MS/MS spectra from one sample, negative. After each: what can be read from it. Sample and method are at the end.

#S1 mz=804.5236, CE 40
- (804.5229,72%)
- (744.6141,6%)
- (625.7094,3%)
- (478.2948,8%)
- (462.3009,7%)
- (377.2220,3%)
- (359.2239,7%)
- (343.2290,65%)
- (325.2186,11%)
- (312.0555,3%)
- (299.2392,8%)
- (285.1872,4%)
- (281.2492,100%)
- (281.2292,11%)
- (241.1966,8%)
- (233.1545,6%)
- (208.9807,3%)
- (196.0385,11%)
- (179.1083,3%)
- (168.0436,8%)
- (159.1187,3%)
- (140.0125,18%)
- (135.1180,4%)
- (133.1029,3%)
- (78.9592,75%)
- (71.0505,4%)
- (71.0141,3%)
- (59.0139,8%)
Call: Lipid PE 40:7;O (C45H76NO9P, [M-H]-); chains and positions are not fixed. Confidence 0.90. Eluted at 727 s.

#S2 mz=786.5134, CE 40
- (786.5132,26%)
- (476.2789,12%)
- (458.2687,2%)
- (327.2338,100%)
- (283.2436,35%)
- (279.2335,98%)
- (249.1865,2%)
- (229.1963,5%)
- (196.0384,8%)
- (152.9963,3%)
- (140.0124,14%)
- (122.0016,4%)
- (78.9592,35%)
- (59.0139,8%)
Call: Head-group and chain ions give phosphatidylethanolamine: PE 18:2_22:6, C45H74NO8P, [M-H]-. Eluted at 728 s.

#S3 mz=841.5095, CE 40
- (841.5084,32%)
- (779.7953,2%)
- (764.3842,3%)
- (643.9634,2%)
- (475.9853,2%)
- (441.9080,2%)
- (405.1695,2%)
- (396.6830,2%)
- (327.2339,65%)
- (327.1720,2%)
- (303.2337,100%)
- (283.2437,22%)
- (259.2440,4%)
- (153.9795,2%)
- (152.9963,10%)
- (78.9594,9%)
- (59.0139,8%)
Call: Head-group and chain ions give phosphatidylglycerol (or its isomer BMP): PG 20:4_22:6, C48H75O10P, [M-H]-. Eluted at 729 s.

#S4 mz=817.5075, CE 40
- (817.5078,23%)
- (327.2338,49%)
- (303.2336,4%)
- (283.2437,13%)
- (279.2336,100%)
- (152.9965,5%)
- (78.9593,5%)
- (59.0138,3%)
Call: [M-H]- of PG 18:2_22:6, C46H75O10P (rule-based lipid annotation). Double-bond positions are not determined. Eluted at 734 s.

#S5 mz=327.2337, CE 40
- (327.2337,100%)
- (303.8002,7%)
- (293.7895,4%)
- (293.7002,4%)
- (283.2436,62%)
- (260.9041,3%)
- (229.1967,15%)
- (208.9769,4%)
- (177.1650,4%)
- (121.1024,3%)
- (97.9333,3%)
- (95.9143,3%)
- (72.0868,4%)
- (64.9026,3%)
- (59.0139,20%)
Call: Lipid FA 22:6 (C22H32O2, [M-H]-); chains and positions are not fixed. Confidence 0.92. Eluted at 734 s.

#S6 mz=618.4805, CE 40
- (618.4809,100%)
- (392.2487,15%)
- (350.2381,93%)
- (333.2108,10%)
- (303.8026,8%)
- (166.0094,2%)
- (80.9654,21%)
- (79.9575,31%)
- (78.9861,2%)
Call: Ion C34H68NO6S-, likely [M-H]- of C34H69NO6S; structure open. Confidence 0.93. Eluted at 737 s.
Ranked candidates for C34H69NO6S [M-H]-: Sulfobacin A, CC(C)CCCCCCCCCCCC(O)CC(=O)NC(CS(=O)(=O)O)C(O)CCCCCCCCCCCC(C)C (0.39) | none of these (0.61)

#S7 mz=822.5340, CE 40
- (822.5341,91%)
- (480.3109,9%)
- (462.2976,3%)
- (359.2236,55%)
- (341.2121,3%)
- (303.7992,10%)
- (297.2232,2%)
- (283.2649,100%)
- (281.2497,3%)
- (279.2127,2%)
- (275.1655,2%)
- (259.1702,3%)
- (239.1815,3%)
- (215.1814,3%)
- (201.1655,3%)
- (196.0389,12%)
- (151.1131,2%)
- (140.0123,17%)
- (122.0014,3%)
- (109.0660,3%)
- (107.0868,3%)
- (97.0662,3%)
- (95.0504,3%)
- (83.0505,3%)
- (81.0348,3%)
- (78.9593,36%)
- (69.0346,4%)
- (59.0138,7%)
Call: Ion formula C45H77NO10P-; adduct and structure open. Confidence 0.94. Eluted at 743 s.

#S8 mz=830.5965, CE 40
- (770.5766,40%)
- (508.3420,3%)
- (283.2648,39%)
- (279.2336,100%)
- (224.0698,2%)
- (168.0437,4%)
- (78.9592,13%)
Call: [M+HCOO]- of PC 18:0_18:2, C44H84NO8P (rule-based lipid annotation). Eluted at 745 s.

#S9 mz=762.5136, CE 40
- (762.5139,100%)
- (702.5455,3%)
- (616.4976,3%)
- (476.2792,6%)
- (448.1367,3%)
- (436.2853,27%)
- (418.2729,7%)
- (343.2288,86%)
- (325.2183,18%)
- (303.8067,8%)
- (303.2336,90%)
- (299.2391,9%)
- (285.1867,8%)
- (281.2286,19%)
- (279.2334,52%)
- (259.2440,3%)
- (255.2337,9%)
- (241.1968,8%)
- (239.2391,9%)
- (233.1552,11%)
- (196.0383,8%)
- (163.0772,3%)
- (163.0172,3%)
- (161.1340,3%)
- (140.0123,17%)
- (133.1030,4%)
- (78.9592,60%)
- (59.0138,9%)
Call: Fragments are those of a phosphatidylethanolamine. Mass fits PE 18:2_20:4, C43H74NO8P, as [M-H]-. Eluted at 747 s.

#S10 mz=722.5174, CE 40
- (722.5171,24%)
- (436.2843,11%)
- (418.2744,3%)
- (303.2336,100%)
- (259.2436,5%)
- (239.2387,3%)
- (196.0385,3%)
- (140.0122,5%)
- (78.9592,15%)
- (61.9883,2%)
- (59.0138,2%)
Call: Ion C41H73NO7P-, likely [M-H]- of C41H74NO7P; structure open. Likely class: Glycerophospholipids. Confidence 1.00. Eluted at 752 s.

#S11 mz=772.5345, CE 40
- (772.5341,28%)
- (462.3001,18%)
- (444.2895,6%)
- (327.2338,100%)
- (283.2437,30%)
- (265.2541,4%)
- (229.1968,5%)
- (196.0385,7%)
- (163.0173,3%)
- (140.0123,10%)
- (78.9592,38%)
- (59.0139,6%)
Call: Ion C45H75NO7P-, likely [M-H]- of C45H76NO7P; structure open. Confidence 1.00. Eluted at 753 s.

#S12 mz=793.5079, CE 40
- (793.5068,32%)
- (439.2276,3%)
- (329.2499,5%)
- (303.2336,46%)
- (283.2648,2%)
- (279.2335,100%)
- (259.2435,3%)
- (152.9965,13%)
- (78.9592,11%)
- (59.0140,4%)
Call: phosphatidylglycerol (or its isomer BMP); PG 18:2_20:4; C44H75O10P; [M-H]-. Eluted at 754 s.

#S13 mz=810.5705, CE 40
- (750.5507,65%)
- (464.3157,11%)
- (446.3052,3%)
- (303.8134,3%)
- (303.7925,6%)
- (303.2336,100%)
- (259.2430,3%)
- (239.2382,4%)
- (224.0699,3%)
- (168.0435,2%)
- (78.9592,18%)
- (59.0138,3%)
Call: Ion C45H81NO9P-, likely [M+HCOO]- of C44H80NO7P; structure open. Confidence 0.96. Eluted at 756 s.

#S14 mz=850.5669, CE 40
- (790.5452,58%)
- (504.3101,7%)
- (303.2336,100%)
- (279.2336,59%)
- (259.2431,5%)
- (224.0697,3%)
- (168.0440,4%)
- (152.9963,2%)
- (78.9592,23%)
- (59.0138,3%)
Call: PC 18:2_20:4, C46H80NO8P, [M+HCOO]-; phosphatidylcholine by its class-specific fragments. Eluted at 758 s.

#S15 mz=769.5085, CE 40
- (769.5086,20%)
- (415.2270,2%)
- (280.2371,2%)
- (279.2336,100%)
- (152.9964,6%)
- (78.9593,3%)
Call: Level 3: PG 18:2_18:2 | C42H75O10P | [M-H]-. Eluted at 763 s.

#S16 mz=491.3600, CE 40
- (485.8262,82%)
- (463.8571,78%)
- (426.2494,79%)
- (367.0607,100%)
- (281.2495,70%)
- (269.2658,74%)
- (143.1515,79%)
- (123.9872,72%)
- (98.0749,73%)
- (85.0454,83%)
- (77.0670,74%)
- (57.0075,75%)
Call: Unknown. Eluted at 766 s.

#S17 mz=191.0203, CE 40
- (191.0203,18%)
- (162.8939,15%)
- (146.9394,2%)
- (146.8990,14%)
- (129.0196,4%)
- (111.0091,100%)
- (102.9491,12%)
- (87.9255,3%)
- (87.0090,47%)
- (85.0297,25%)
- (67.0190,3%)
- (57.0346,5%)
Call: C6H8O7, seen as [M-H]-. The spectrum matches Citric acid, O=C(O)CC(O)(CC(=O)O)C(=O)O (MSI level 2). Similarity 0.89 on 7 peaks. Eluted at 775 s.

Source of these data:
Organism or sample type: Homo sapiens
Mass spectrometer: Thermo Q Exactive HF-X Orbitrap
Preparation in this study: Cells extracted with methanol:acetonitrile:water (2:2:1), dried, reconstituted in 50% methanol; UPLC BEH C18, positive and negative ESI, Q Exactive HF-X, full scan 70-1050 m/z with data-dependent MS/MS.
Treatment: beta-glucan plus physiologic carbon sources
Material: monocytes (cultured cells)
Method: reversed phase C18, negative mode
Sample metadata: sample source: Cultured cells
Dataset: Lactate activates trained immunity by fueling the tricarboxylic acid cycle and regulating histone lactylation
